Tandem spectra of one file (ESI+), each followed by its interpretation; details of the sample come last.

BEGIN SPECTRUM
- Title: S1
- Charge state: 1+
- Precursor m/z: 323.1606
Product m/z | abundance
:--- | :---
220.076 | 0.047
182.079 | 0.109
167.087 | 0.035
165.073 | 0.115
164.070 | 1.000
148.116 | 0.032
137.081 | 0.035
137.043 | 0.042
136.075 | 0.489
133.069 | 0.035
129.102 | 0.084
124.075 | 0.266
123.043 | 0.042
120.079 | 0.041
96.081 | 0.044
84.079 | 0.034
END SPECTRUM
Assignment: The ion is C16H23N2O5+. Confidence 0.92. Observed at 229 s.
Peak assignments: 220.076: C15H10NO+ (loss of CH13NO4); 164.070: C9H10NO2+ (loss of C7H13NO3); 136.075: C8H10NO+ (loss of C8H13NO4); 129.102: C6H13N2O+ (loss of C10H10O4); 96.081: C6H10N+

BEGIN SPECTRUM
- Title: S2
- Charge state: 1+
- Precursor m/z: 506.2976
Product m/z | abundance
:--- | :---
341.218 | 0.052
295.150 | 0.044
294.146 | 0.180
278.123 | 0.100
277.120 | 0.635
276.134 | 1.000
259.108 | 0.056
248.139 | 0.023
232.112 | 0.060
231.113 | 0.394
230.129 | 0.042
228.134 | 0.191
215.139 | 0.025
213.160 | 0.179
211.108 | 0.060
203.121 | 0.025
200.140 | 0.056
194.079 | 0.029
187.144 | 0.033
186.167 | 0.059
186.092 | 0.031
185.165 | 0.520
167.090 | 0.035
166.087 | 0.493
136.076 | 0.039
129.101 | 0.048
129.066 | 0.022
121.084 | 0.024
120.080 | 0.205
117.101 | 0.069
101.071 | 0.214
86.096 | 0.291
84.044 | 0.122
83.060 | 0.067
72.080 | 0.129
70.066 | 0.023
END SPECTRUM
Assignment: Likely formula C25H39N5O6 ([M+H]+, ion C25H40N5O6+). Class: Polypeptides. Confidence 0.97. Observed at 230 s.
Peak assignments: 341.218: C16H29N4O4+ (loss of C9H11NO2); 294.146: C14H20N3O4+; 276.134: C14H18N3O3+; 259.108: C14H15N2O3+; 232.112: C17H14N+; 231.113: C13H15N2O2+; 230.129: C13H16N3O+; 228.134: C10H18N3O3+; 213.160: C11H21N2O2+; 211.108: C10H15N2O3+; 200.140: C9H18N3O2+; 185.165: C10H21N2O+; 166.087: C9H12NO2+; 120.080: C8H10N+; 101.071: C4H9N2O+; 86.096: C5H12N+; 84.044: C4H6NO+; 83.060: C4H7N2+; 72.080: C4H10N+
Possible structures for C25H39N5O6 [M+H]+ (probability): 20% CCC(C)C(N)C(=O)NC(C(=O)NC(CCC(N)=O)C(=O)NC(Cc1ccccc1)C(=O)O)C(C)C (in silico); 80% other

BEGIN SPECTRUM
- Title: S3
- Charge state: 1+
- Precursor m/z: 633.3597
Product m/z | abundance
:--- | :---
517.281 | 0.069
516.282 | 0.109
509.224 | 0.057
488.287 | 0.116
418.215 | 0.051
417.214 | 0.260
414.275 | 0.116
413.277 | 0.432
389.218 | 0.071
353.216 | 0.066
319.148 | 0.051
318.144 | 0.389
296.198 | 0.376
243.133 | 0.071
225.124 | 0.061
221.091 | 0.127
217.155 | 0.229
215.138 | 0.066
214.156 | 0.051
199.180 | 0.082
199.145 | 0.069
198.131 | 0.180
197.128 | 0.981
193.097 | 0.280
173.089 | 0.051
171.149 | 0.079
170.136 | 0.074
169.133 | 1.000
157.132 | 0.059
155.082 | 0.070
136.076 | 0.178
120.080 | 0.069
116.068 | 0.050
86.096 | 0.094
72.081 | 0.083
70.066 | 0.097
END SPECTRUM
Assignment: The ion is C29H50N6NaO8+. This ion alone may not settle the call. Confidence 0.96. Observed at 237 s.
Peak assignments: 516.282: C26H38N5O6+ (loss of C3H12NNaO2); 417.214: C21H29N4O5+; 414.275: C24H36N3O3+; 225.124: C11H17N2O3+; 221.091: C11H13N2O3+; 217.155: C10H21N2O3+; 215.138: C10H19N2O3+; 214.156: C13H21NNa+; 199.180: C11H23N2O+; 197.128: C10H17N2O2+; 193.097: C10H13N2O2+; 173.089: C5H14N2NaO3+; 171.149: C9H19N2O+; 169.133: C9H17N2O+; 155.082: C7H11N2O2+; 136.076: C8H10NO+; 120.080: C8H10N+; 86.096: C5H12N+; 72.081: C4H10N+; 70.066: C4H8N+

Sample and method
Source: Acinonyx jubatus
Acquired on: maXis
Time: Day 17
Material: feces
Health: unhealthy
Method: C18 positive ESI maXis
Project: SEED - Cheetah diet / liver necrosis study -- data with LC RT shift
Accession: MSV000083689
